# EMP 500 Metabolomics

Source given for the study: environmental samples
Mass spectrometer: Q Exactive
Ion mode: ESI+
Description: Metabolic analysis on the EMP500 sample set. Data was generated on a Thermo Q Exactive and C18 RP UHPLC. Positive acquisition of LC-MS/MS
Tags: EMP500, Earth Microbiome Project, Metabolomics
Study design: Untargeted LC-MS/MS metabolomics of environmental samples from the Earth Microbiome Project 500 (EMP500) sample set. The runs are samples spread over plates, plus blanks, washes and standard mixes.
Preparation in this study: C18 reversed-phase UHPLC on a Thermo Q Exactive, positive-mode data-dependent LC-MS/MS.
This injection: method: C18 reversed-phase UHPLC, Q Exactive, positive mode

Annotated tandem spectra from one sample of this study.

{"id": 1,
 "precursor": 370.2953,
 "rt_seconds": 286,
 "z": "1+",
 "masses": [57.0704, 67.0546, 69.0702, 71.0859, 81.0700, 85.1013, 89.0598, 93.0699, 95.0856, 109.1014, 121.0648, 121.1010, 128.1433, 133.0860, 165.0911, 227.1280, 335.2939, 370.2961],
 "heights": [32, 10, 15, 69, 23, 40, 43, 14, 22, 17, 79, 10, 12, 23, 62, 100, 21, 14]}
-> The ion is C21H40NO4+. Class: Phenol ethers. Estimated probability 1.00.
Peaks:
  m/z 57.0704 C4H9+
  m/z 67.0546 C5H7+
  m/z 69.0702 C5H9+
  m/z 71.0859 C5H11+
  m/z 81.0700 C6H9+
  m/z 85.1013 C6H13+
  m/z 93.0699 C7H9+
  m/z 95.0856 C7H11+
  m/z 109.1014 C8H13+
  m/z 121.0648 C8H9O+
  m/z 121.1010 C9H13+
  m/z 165.0911 C10H13O2+
  m/z 227.1280 C12H19O4+
  m/z 370.2961 C21H40NO4+ precursor

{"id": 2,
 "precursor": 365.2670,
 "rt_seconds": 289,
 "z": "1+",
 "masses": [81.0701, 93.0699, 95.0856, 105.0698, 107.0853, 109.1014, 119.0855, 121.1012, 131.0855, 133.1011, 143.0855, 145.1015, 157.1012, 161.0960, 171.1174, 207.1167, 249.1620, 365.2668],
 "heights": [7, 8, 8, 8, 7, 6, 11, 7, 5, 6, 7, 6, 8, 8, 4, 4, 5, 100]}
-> Ion C22H37O4+, likely [M+H]+ of C22H36O4; structure open. Estimated probability 0.76.
Peaks:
  m/z 81.0701 C6H9+
  m/z 93.0699 C7H9+
  m/z 95.0856 C7H11+
  m/z 105.0698 C8H9+
  m/z 107.0853 C8H11+
  m/z 109.1014 C8H13+
  m/z 119.0855 C9H11+
  m/z 121.1012 C9H13+
  m/z 131.0855 C10H11+
  m/z 133.1011 C10H13+
  m/z 143.0855 C11H11+
  m/z 145.1015 C11H13+
  m/z 157.1012 C12H13+
  m/z 161.0960 C11H13O+
  m/z 171.1174 C13H15+
  m/z 365.2668 C22H37O4+ precursor

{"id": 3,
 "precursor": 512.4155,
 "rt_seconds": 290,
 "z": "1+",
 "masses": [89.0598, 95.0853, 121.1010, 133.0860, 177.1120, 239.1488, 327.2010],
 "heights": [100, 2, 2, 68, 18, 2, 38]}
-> Ion C26H58NO8+, likely [M+NH4]+ of C26H54O8; structure open. Estimated probability 0.96.
Possible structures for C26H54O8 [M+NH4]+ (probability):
  Dodecylheptaglycol, CCCCCCCCCCCCOCCOCCOCCOCCOCCOCCOCCO: 0.30
  CCCCCCCCCCC(C)OCCOCCOCCOCCOCCOCCOCCO (in silico): 0.05
  not listed: 0.65
Peaks:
  m/z 89.0598 C4H9O2+
  m/z 133.0860 C6H13O3+
  m/z 177.1120 C8H17O4+
  m/z 327.2010 C14H31O8+

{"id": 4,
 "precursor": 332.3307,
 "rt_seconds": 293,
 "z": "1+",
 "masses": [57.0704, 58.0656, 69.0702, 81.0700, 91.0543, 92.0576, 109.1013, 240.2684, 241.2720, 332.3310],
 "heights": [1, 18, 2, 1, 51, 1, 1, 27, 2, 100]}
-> The ion is C23H42N+. Estimated probability 1.00.
Peaks:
  m/z 58.0656 C3H8N+
  m/z 91.0543 C7H7+
  m/z 240.2684 C16H34N+ (loss of C7H8)
  m/z 332.3310 C23H42N+ precursor

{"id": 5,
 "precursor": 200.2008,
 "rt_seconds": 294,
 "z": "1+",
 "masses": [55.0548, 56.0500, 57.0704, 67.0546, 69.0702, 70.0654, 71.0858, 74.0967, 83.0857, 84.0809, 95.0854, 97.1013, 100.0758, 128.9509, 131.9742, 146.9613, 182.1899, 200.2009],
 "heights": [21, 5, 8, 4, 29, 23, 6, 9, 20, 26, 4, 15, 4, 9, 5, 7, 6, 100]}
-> Ion C12H26NO+, likely [M+H]+ of C12H25NO; structure open. Estimated probability 0.85.
Peaks:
  m/z 55.0548 C4H7+
  m/z 56.0500 C3H6N+
  m/z 57.0704 C4H9+
  m/z 67.0546 C5H7+
  m/z 69.0702 C5H9+
  m/z 70.0654 C4H8N+
  m/z 71.0858 C5H11+
  m/z 74.0967 C4H12N+
  m/z 83.0857 C6H11+
  m/z 84.0809 C5H10N+
  m/z 95.0854 C7H11+
  m/z 97.1013 C7H13+
  m/z 100.0758 C5H10NO+
  m/z 182.1899 C12H24N+ (loss of H2O)
  m/z 200.2009 C12H26NO+ precursor

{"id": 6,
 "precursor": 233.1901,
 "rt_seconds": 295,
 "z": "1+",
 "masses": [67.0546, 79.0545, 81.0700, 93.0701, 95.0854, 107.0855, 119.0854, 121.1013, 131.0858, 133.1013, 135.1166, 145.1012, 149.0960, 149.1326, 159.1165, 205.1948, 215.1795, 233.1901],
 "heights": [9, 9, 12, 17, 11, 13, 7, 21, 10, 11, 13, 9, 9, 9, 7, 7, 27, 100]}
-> The ion is C16H25O+. Estimated probability 1.00.
Peaks:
  m/z 67.0546 C5H7+
  m/z 79.0545 C6H7+
  m/z 81.0700 C6H9+
  m/z 93.0701 C7H9+
  m/z 95.0854 C7H11+
  m/z 107.0855 C8H11+
  m/z 119.0854 C9H11+
  m/z 121.1013 C9H13+
  m/z 131.0858 C10H11+
  m/z 133.1013 C10H13+
  m/z 135.1166 C10H15+ (loss of C6H10O)
  m/z 145.1012 C11H13+ (loss of C5H12O)
  m/z 149.0960 C10H13O+ (loss of C6H12)
  m/z 149.1326 C11H17+ (loss of C5H8O)
  m/z 159.1165 C12H15+ (loss of C4H10O)
  m/z 205.1948 C15H25+ (loss of CO)
  m/z 215.1795 C16H23+ (loss of H2O)
  m/z 233.1901 C16H25O+ precursor

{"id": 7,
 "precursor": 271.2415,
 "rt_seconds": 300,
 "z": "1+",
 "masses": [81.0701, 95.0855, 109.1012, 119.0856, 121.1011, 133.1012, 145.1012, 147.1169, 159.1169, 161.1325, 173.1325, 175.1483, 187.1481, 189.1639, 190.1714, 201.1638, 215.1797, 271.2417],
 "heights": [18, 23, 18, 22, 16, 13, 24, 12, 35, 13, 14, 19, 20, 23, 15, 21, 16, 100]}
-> The ion is C20H31+. Estimated probability 1.00.
Peaks:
  m/z 81.0701 C6H9+
  m/z 95.0855 C7H11+
  m/z 109.1012 C8H13+
  m/z 119.0856 C9H11+
  m/z 121.1011 C9H13+
  m/z 133.1012 C10H13+
  m/z 145.1012 C11H13+
  m/z 147.1169 C11H15+
  m/z 159.1169 C12H15+
  m/z 161.1325 C12H17+
  m/z 173.1325 C13H17+ (loss of C7H14)
  m/z 175.1483 C13H19+ (loss of C7H12)
  m/z 187.1481 C14H19+ (loss of C6H12)
  m/z 189.1639 C14H21+ (loss of C6H10)
  m/z 190.1714 C14H22+•
  m/z 201.1638 C15H21+ (loss of C5H10)
  m/z 215.1797 C16H23+ (loss of C4H8)
  m/z 271.2417 C20H31+ precursor

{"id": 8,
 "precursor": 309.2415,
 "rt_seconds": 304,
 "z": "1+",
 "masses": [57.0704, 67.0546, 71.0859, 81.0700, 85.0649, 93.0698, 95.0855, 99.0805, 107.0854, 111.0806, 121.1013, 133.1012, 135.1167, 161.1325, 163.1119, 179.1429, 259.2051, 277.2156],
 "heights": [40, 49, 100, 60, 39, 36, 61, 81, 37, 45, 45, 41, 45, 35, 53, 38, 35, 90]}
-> The ion is C19H33O3+. Estimated probability 1.00.
Peaks:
  m/z 57.0704 C4H9+
  m/z 67.0546 C5H7+
  m/z 71.0859 C5H11+
  m/z 81.0700 C6H9+
  m/z 85.0649 C5H9O+
  m/z 93.0698 C7H9+
  m/z 95.0855 C7H11+
  m/z 99.0805 C6H11O+
  m/z 107.0854 C8H11+
  m/z 111.0806 C7H11O+
  m/z 121.1013 C9H13+
  m/z 133.1012 C10H13+
  m/z 135.1167 C10H15+
  m/z 161.1325 C12H17+
  m/z 163.1119 C11H15O+
  m/z 179.1429 C12H19O+
  m/z 259.2051 C18H27O+ (loss of CH6O2)
  m/z 277.2156 C18H29O2+ (loss of CH4O)

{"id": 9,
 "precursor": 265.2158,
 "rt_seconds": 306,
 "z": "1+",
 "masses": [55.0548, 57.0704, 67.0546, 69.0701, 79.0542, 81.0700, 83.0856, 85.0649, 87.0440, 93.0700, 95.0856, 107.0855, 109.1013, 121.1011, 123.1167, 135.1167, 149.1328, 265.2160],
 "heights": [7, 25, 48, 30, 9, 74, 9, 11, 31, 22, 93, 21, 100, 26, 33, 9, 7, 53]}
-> The ion is C17H29O2+. Estimated probability 1.00.
Peaks:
  m/z 55.0548 C4H7+
  m/z 57.0704 C4H9+
  m/z 67.0546 C5H7+
  m/z 69.0701 C5H9+
  m/z 79.0542 C6H7+
  m/z 81.0700 C6H9+
  m/z 83.0856 C6H11+
  m/z 85.0649 C5H9O+
  m/z 87.0440 C4H7O2+
  m/z 93.0700 C7H9+
  m/z 95.0856 C7H11+
  m/z 107.0855 C8H11+
  m/z 109.1013 C8H13+
  m/z 121.1011 C9H13+
  m/z 123.1167 C9H15+
  m/z 135.1167 C10H15+
  m/z 149.1328 C11H17+
  m/z 265.2160 C17H29O2+ precursor

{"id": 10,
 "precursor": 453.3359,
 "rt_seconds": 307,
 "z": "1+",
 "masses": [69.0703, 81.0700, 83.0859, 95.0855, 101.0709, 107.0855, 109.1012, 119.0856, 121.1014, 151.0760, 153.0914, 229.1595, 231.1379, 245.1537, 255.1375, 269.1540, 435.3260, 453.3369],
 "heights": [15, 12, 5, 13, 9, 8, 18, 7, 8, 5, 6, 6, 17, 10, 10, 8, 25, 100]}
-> The ion is C30H45O3+. Estimated probability 0.99.
Peaks:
  m/z 69.0703 C5H9+
  m/z 81.0700 C6H9+
  m/z 83.0859 C6H11+
  m/z 95.0855 C7H11+
  m/z 107.0855 C8H11+
  m/z 109.1012 C8H13+
  m/z 119.0856 C9H11+
  m/z 121.1014 C9H13+
  m/z 151.0760 C9H11O2+
  m/z 153.0914 C9H13O2+
  m/z 229.1595 C16H21O+
  m/z 231.1379 C15H19O2+
  m/z 245.1537 C16H21O2+
  m/z 255.1375 C17H19O2+
  m/z 269.1540 C18H21O2+
  m/z 435.3260 C30H43O2+ (loss of H2O)
  m/z 453.3369 C30H45O3+ precursor

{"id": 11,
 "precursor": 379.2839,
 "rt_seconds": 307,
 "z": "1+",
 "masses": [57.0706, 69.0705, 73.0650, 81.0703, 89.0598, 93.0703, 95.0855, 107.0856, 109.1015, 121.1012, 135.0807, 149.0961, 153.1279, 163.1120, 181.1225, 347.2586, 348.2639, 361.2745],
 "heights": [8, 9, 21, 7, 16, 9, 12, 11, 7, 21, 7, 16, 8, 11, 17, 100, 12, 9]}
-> The ion is C23H39O4+. Estimated probability 0.99.
Peaks:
  m/z 57.0706 C4H9+
  m/z 69.0705 C5H9+
  m/z 73.0650 C4H9O+
  m/z 81.0703 C6H9+
  m/z 93.0703 C7H9+
  m/z 95.0855 C7H11+
  m/z 107.0856 C8H11+
  m/z 109.1015 C8H13+
  m/z 121.1012 C9H13+
  m/z 135.0807 C9H11O+
  m/z 149.0961 C10H13O+
  m/z 153.1279 C10H17O+
  m/z 163.1120 C11H15O+
  m/z 181.1225 C11H17O2+
  m/z 347.2586 C22H35O3+ (loss of CH4O)
  m/z 361.2745 C23H37O3+ (loss of H2O)

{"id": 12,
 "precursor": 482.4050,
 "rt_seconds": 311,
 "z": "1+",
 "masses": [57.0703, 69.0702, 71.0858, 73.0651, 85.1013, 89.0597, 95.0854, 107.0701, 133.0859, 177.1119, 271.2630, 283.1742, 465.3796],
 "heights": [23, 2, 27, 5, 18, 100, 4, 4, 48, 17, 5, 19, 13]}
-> Ion C25H56NO7+, likely [M+NH4]+ of C25H52O7; structure open. Class: Organooxygen compounds. Estimated probability 0.99.
Possible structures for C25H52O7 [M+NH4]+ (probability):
  CCCCCCCCCCCCCOCCOCCOCCOCCOCCOCCO: 0.30
  CC(C)CCCCCCCCCCOCCOCCOCCOCCOCCOCCO: 0.11
  not listed: 0.59
Peaks:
  m/z 57.0703 C4H9+
  m/z 71.0858 C5H11+
  m/z 73.0651 C4H9O+
  m/z 85.1013 C6H13+
  m/z 283.1742 C12H27O7+
  m/z 465.3796 C25H53O7+ (loss of NH3)

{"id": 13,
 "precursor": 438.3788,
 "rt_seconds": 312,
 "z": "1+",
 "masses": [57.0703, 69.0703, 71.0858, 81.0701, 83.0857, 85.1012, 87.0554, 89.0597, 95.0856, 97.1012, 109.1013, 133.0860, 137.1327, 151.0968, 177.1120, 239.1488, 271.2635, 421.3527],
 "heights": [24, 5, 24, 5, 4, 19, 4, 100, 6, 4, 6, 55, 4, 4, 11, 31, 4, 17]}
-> Ion C23H52NO6+, likely [M+NH4]+ of C23H48O6; structure open. Estimated probability 0.98.
Possible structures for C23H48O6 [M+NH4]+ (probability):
  2-[2-[2-[2-(2-tridecoxyethoxy)ethoxy]ethoxy]ethoxy]ethanol, CCCCCCCCCCCCCOCCOCCOCCOCCOCCO: 0.30
  not listed: 0.70
Peaks:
  m/z 57.0703 C4H9+
  m/z 69.0703 C5H9+
  m/z 71.0858 C5H11+
  m/z 81.0701 C6H9+
  m/z 83.0857 C6H11+
  m/z 85.1012 C6H13+
  m/z 95.0856 C7H11+
  m/z 109.1013 C8H13+
  m/z 239.1488 C10H23O6+
  m/z 421.3527 C23H49O6+ (loss of NH3)

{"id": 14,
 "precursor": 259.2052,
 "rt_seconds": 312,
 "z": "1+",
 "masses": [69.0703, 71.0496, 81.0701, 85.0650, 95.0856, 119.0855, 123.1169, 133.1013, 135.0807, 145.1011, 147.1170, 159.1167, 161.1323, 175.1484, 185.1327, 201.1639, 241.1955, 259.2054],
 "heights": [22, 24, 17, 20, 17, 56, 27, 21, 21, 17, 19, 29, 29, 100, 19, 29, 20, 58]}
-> The ion is C18H27O+. Class: Prenol lipids. Estimated probability 1.00.
Peaks:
  m/z 69.0703 C5H9+
  m/z 71.0496 C4H7O+
  m/z 81.0701 C6H9+
  m/z 85.0650 C5H9O+
  m/z 95.0856 C7H11+
  m/z 119.0855 C9H11+
  m/z 123.1169 C9H15+
  m/z 133.1013 C10H13+
  m/z 135.0807 C9H11O+
  m/z 145.1011 C11H13+
  m/z 147.1170 C11H15+
  m/z 159.1167 C12H15+
  m/z 161.1323 C12H17+ (loss of C6H10O)
  m/z 175.1484 C13H19+ (loss of C5H8O)
  m/z 185.1327 C14H17+ (loss of C4H10O)
  m/z 201.1639 C15H21+ (loss of C3H6O)
  m/z 241.1955 C18H25+ (loss of H2O)
  m/z 259.2054 C18H27O+ precursor

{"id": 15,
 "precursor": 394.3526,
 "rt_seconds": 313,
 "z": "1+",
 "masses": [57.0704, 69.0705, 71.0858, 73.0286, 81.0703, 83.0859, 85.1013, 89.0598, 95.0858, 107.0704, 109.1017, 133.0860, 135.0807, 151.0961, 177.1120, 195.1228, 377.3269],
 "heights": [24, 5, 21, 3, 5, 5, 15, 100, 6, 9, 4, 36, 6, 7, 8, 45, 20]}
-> Ion C21H48NO5+, likely [M+NH4]+ of C21H44O5; structure open. Class: Organooxygen compounds. Estimated probability 0.98.
Possible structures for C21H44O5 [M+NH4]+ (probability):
  2-[2-[2-(2-tridecoxyethoxy)ethoxy]ethoxy]ethanol, CCCCCCCCCCCCCOCCOCCOCCOCCO: 0.30
  2-[2-[2-[2-(11-methyldodecoxy)ethoxy]ethoxy]ethoxy]ethanol, CC(C)CCCCCCCCCCOCCOCCOCCOCCO: 0.05
  not listed: 0.65
Peaks:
  m/z 57.0704 C4H9+
  m/z 69.0705 C5H9+
  m/z 71.0858 C5H11+
  m/z 81.0703 C6H9+
  m/z 83.0859 C6H11+
  m/z 85.1013 C6H13+
  m/z 95.0858 C7H11+
  m/z 107.0704 C4H11O3+
  m/z 135.0807 C9H11O+
  m/z 151.0961 C6H15O4+
  m/z 195.1228 C8H19O5+
  m/z 377.3269 C21H45O5+ (loss of NH3)

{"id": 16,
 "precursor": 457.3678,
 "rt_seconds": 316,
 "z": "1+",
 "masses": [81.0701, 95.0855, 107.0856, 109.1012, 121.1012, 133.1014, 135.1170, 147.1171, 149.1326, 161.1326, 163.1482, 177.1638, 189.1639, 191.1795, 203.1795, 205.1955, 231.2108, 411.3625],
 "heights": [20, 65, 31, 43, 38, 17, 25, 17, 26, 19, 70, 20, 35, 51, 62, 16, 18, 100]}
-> Ion C30H49O3+, likely [M+H]+ of C30H48O3; structure open. Class: Prenol lipids. Estimated probability 0.97.
Possible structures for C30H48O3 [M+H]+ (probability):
  Oleanolic acid, CC1(C)CCC2(C(=O)O)CCC3(C)C(=CCC4C5(C)CCC(O)C(C)(C)C5CCC43C)C2C1: 0.30
  Ursolic acid, CC1CCC2(C(=O)O)CCC3(C)C(=CCC4C5(C)CCC(O)C(C)(C)C5CCC43C)C2C1C: 0.15
  CC(C)=C1CCC2(C(=O)O)CCC3(C)C(CCC4C5(C)CCC(O)C(C)(C)C5CCC43C)C12: 0.08
  28-oxoallobetulin, CC1(C)CCC23CCC4(C)C(CCC5C6(C)CCC(O)C(C)(C)C6CCC54C)C2C1OC3=O: 0.04
  Maprounic acid, CC1(C)CCC2(C(=O)O)CC=C3C(C)(CCC4C3(C)CCC3C(C)(C)C(O)CCC43C)C2C1: 0.03
  not listed: 0.40
Peaks:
  m/z 81.0701 C6H9+
  m/z 95.0855 C7H11+
  m/z 107.0856 C8H11+
  m/z 109.1012 C8H13+
  m/z 121.1012 C9H13+
  m/z 133.1014 C10H13+
  m/z 135.1170 C10H15+
  m/z 147.1171 C11H15+
  m/z 149.1326 C11H17+
  m/z 161.1326 C12H17+
  m/z 163.1482 C12H19+
  m/z 177.1638 C13H21+
  m/z 189.1639 C14H21+
  m/z 191.1795 C14H23+
  m/z 203.1795 C15H23+
  m/z 205.1955 C15H25+
  m/z 231.2108 C17H27+
  m/z 411.3625 C29H47O+ (loss of CH2O2)

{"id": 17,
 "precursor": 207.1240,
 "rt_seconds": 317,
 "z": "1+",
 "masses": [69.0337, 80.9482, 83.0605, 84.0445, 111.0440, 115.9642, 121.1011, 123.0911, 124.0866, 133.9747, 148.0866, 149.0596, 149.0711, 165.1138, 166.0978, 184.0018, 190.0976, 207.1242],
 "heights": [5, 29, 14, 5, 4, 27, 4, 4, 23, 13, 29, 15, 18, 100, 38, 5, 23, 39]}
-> The ion is C10H15N4O+. Estimated probability 1.00.
Peaks:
  m/z 69.0337 C4H5O+
  m/z 83.0605 C4H7N2+
  m/z 84.0445 C4H6NO+
  m/z 124.0866 C6H10N3+ (loss of C4H5NO)
  m/z 148.0866 C8H10N3+ (loss of C2H5NO)
  m/z 149.0711 C8H9N2O+ (loss of C2H6N2)
  m/z 165.1138 C8H13N4+ (loss of C2H2O)
  m/z 166.0978 C8H12N3O+ (loss of C2H3N)
  m/z 190.0976 C10H12N3O+ (loss of NH3)
  m/z 207.1242 C10H15N4O+ precursor

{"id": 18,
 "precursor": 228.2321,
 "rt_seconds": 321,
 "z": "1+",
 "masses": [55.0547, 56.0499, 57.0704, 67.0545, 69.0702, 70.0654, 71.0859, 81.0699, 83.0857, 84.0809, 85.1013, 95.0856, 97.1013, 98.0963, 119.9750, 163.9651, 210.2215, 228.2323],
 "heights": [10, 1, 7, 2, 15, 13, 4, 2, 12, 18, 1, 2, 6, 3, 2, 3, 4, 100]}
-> The ion is C14H30NO+. Estimated probability 1.00.
Peaks:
  m/z 55.0547 C4H7+
  m/z 56.0499 C3H6N+
  m/z 57.0704 C4H9+
  m/z 67.0545 C5H7+
  m/z 69.0702 C5H9+
  m/z 70.0654 C4H8N+
  m/z 71.0859 C5H11+
  m/z 81.0699 C6H9+
  m/z 83.0857 C6H11+
  m/z 84.0809 C5H10N+
  m/z 85.1013 C6H13+
  m/z 95.0856 C7H11+
  m/z 97.1013 C7H13+
  m/z 98.0963 C6H12N+
  m/z 210.2215 C14H28N+ (loss of H2O)
  m/z 228.2323 C14H30NO+ precursor

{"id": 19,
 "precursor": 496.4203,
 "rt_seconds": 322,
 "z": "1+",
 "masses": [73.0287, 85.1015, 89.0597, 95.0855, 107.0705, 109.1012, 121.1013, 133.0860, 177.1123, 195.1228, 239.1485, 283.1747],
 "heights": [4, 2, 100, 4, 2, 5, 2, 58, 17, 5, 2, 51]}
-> Ion C26H58NO7+, likely [M+NH4]+ of C26H54O7; structure open. Class: Organooxygen compounds. Estimated probability 0.91.
Possible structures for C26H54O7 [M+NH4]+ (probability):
  3,6,9,12,15,18-Hexaoxadotriacontan-1-ol, CCCCCCCCCCCCCCOCCOCCOCCOCCOCCOCCO: 0.30
  CCCCCCCCCCCCC(C)OCCOCCOCCOCCOCCOCCO (in silico): 0.07
  not listed: 0.63
Peaks:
  m/z 73.0287 C3H5O2+
  m/z 109.1012 C8H13+
  m/z 195.1228 C8H19O5+
  m/z 283.1747 C12H27O7+

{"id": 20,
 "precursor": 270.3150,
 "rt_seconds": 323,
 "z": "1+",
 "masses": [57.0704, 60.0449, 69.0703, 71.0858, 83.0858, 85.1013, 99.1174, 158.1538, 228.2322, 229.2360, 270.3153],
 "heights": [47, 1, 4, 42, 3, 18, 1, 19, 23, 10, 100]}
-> The ion is C18H40N+. Estimated probability 1.00.
Peaks:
  m/z 57.0704 C4H9+
  m/z 69.0703 C5H9+
  m/z 71.0858 C5H11+
  m/z 83.0858 C6H11+
  m/z 85.1013 C6H13+
  m/z 270.3153 C18H40N+ precursor

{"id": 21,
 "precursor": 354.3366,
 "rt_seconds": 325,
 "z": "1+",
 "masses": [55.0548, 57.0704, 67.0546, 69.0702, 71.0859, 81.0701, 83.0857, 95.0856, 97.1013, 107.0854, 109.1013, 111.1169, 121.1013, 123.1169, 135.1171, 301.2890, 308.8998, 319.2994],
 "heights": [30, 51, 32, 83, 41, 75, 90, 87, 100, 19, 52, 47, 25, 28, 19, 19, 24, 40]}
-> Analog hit: FA 22:1 amide | [M+H]+ | delta +15.9949 | +O. 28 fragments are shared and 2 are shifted. So [M+H]+ of C22H43NO2. Probably an extra oxygen (hydroxylated or oxidized form); the site is not known. The link is tentative.
Peaks:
  m/z 55.0548 C4H7+
  m/z 57.0704 C4H9+
  m/z 67.0546 C5H7+
  m/z 69.0702 C5H9+
  m/z 71.0859 C5H11+
  m/z 81.0701 C6H9+
  m/z 83.0857 C6H11+
  m/z 95.0856 C7H11+
  m/z 97.1013 C7H13+
  m/z 107.0854 C8H11+
  m/z 109.1013 C8H13+
  m/z 111.1169 C8H15+
  m/z 121.1013 C9H13+
  m/z 123.1169 C9H15+
  m/z 135.1171 C10H15+
  m/z 319.2994 C22H39O+ (loss of H2O + NH3)

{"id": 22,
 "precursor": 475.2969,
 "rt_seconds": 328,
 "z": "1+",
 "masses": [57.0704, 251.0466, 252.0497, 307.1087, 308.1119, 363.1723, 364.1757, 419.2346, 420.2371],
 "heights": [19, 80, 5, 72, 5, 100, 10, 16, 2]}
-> Ion C28H44O4P+, likely [M+H]+ of C28H43O4P; structure open. Class: Organic phosphoric acids and derivatives. Estimated probability 0.90.
Possible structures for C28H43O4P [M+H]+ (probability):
  bis(2,4-ditert-butylphenyl) hydrogen phosphate, CC(C)(C)c1ccc(OP(=O)(O)Oc2ccc(C(C)(C)C)cc2C(C)(C)C)c(C(C)(C)C)c1: 0.30
  bis(2,6-ditert-butylphenyl) hydrogen phosphate, CC(C)(C)c1cccc(C(C)(C)C)c1OP(=O)(O)Oc1c(C(C)(C)C)cccc1C(C)(C)C: 0.07
  CC(C)(C)CC(C)(C)c1ccc(OP(=O)(O)Oc2ccc(C(C)(C)CC(C)(C)C)cc2)cc1: 0.04
  bis(3,5-ditert-butylphenyl) hydrogen phosphate, CC(C)(C)c1cc(OP(=O)(O)Oc2cc(C(C)(C)C)cc(C(C)(C)C)c2)cc(C(C)(C)C)c1: 0.03
  not listed: 0.56
Peaks:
  m/z 57.0704 C4H9+
  m/z 251.0466 C12H12O4P+
  m/z 307.1087 C16H20O4P+
  m/z 363.1723 C20H28O4P+
  m/z 419.2346 C24H36O4P+ (loss of C4H8)

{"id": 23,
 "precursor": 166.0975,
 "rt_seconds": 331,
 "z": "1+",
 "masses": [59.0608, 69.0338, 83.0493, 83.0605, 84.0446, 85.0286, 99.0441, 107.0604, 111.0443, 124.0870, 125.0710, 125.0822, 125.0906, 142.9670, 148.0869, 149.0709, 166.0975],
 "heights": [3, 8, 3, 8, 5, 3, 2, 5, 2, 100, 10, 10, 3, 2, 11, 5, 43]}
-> The ion is C8H12N3O+. Estimated probability 0.99.
Peaks:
  m/z 69.0338 C4H5O+ (loss of C4H7N3)
  m/z 83.0605 C4H7N2+ (loss of C4H5NO)
  m/z 84.0446 C4H6NO+ (loss of C4H6N2)
  m/z 107.0604 C6H7N2+ (loss of C2H5NO)
  m/z 124.0870 C6H10N3+ (loss of C2H2O)
  m/z 125.0710 C6H9N2O+ (loss of C2H3N)
  m/z 148.0869 C8H10N3+ (loss of H2O)
  m/z 149.0709 C8H9N2O+ (loss of NH3)
  m/z 166.0975 C8H12N3O+ precursor

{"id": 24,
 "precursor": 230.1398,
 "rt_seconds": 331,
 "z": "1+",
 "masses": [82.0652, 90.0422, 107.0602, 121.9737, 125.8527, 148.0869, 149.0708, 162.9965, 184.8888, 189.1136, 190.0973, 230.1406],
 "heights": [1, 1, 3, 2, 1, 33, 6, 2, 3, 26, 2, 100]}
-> The ion is C12H16N5+. Estimated probability 0.94.
Peaks:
  m/z 82.0652 C5H8N+
  m/z 107.0602 C6H7N2+
  m/z 148.0869 C8H10N3+ (loss of C4H6N2)
  m/z 189.1136 C10H13N4+ (loss of C2H3N)
  m/z 230.1406 C12H16N5+ precursor

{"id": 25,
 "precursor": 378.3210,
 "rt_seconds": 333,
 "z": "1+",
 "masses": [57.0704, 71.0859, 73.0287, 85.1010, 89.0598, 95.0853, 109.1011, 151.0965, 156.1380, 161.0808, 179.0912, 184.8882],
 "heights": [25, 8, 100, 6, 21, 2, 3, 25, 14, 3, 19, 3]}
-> The ion is C20H44NO5+. Estimated probability 0.99.
Peaks:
  m/z 57.0704 C4H9+
  m/z 71.0859 C5H11+
  m/z 73.0287 C3H5O2+
  m/z 85.1010 C6H13+
  m/z 151.0965 C6H15O4+
  m/z 156.1380 C9H18NO+
  m/z 179.0912 C7H15O5+

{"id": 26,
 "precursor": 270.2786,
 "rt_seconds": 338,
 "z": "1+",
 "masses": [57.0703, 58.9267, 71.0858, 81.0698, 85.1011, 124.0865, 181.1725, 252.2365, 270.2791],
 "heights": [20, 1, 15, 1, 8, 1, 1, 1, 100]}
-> The ion is C17H36NO+. Estimated probability 1.00.
Peaks:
  m/z 57.0703 C4H9+
  m/z 71.0858 C5H11+
  m/z 85.1011 C6H13+
  m/z 270.2791 C17H36NO+ precursor

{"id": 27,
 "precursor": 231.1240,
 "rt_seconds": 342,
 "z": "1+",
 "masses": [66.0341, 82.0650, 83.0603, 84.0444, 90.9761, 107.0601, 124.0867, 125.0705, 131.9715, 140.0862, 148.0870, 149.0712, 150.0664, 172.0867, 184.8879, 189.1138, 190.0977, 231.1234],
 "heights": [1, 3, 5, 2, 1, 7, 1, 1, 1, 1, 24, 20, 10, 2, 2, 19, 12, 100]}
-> The ion is C12H15N4O+. Estimated probability 1.00.
Peaks:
  m/z 66.0341 C4H4N+
  m/z 82.0650 C5H8N+
  m/z 83.0603 C4H7N2+
  m/z 84.0444 C4H6NO+
  m/z 107.0601 C6H7N2+
  m/z 124.0867 C6H10N3+
  m/z 125.0705 C6H9N2O+
  m/z 148.0870 C8H10N3+ (loss of C4H5NO)
  m/z 149.0712 C8H9N2O+ (loss of C4H6N2)
  m/z 150.0664 C7H8N3O+ (loss of C5H7N)
  m/z 172.0867 C10H10N3+ (loss of C2H5NO)
  m/z 189.1138 C10H13N4+ (loss of C2H2O)
  m/z 190.0977 C10H12N3O+ (loss of C2H3N)
  m/z 231.1234 C12H15N4O+ precursor

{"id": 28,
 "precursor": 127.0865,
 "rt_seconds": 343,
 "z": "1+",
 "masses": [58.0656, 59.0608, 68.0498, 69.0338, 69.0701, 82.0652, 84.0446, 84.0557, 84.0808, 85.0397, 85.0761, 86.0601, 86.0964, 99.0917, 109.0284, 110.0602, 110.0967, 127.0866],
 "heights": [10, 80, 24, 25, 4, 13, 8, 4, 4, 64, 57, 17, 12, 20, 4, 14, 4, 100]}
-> Ion C6H11N2O+, likely [M+H]+ of C6H10N2O; structure open. Estimated probability 0.90.
Possible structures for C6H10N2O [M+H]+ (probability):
  2,4-dimethyl-4,5-dihydro-1H-pyrimidin-6-one, CC1=NC(C)CC(=O)N1: 0.51
  2,5-dimethyl-4,5-dihydro-1H-pyrimidin-6-one, CC1=NCC(C)C(=O)N1: 0.12
  2-methyl-1,4,5,6-tetrahydro-1,3-diazepin-7-one, CC1=NCCCC(=O)N1: 0.05
  not listed: 0.32
Peaks:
  m/z 58.0656 C3H8N+ (loss of C3H3NO)
  m/z 59.0608 C2H7N2+ (loss of C4H4O)
  m/z 68.0498 C4H6N+ (loss of C2H5NO)
  m/z 69.0338 C4H5O+ (loss of C2H6N2)
  m/z 69.0701 C5H9+ (loss of CH2N2O)
  m/z 82.0652 C5H8N+ (loss of CH3NO)
  m/z 84.0446 C4H6NO+ (loss of C2H5N)
  m/z 84.0808 C5H10N+ (loss of HNCO)
  m/z 85.0397 C3H5N2O+ (loss of C3H6)
  m/z 85.0761 C4H9N2+ (loss of C2H2O)
  m/z 86.0601 C4H8NO+ (loss of C2H3N)
  m/z 99.0917 C5H11N2+ (loss of CO)
  m/z 110.0602 C6H8NO+ (loss of NH3)
  m/z 127.0866 C6H11N2O+ precursor

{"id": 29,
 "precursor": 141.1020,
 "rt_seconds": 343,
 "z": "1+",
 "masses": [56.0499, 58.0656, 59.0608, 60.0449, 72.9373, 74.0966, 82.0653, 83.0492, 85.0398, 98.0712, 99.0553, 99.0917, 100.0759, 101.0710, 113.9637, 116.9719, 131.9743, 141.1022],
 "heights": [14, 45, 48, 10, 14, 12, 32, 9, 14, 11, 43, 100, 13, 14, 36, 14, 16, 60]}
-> Ion C7H13N2O+, likely [M+H]+ of C7H12N2O; structure open. Estimated probability 0.93.
Peaks:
  m/z 56.0499 C3H6N+ (loss of C4H7NO)
  m/z 58.0656 C3H8N+ (loss of C4H5NO)
  m/z 59.0608 C2H7N2+ (loss of C5H6O)
  m/z 60.0449 C2H6NO+ (loss of C5H7N)
  m/z 74.0966 C4H12N+ (loss of C3HNO)
  m/z 82.0653 C5H8N+ (loss of C2H5NO)
  m/z 83.0492 C5H7O+ (loss of C2H6N2)
  m/z 85.0398 C3H5N2O+ (loss of C4H8)
  m/z 99.0553 C4H7N2O+ (loss of C3H6)
  m/z 99.0917 C5H11N2+ (loss of C2H2O)
  m/z 100.0759 C5H10NO+ (loss of C2H3N)
  m/z 101.0710 C4H9N2O+ (loss of C3H4)
  m/z 141.1022 C7H13N2O+ precursor
